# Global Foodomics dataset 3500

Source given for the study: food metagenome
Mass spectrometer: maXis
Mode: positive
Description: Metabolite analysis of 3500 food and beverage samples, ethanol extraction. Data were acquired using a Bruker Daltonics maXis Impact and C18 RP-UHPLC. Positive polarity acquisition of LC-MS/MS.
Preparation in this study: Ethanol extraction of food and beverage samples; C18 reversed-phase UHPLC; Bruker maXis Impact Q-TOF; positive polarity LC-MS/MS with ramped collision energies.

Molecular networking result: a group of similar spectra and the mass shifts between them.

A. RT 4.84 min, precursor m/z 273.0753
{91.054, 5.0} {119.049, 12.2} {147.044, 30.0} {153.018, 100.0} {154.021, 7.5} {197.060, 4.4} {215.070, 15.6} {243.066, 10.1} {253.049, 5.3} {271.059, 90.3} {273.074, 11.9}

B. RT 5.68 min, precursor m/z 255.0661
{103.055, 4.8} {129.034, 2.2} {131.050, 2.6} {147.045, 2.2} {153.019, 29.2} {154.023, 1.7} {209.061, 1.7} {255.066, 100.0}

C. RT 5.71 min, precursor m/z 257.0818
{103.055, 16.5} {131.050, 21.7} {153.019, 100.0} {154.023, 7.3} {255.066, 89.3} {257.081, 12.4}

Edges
C vs B: delta m/z 2.016, +H2
A vs C: delta m/z 15.994, +O

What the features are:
B: Peaks explained: 153.019 C7H5O4+, 147.045 C9H7O2+, 129.034 C9H5O+, 103.055 C8H7+. [M+H]+ of Chrysin (C15H10O4); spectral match. O=c1cc(-c2ccccc2)oc2cc(O)cc(O)c12 The spectrum does not separate it from 7,4'-Dihydroxyflavone (O=c1cc(-c2ccc(O)cc2)oc2cc(O)ccc12).
C: Formula C15H12O4, ion [M+H]+. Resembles Pinocembrin (c1ccccc1C1CC(=O)c2c(O)cc(O)cc2O1) but not peak for peak; possibly an isomer.
A: Ion C15H13O5+, likely [M+H]+ of C15H12O5; structure open.
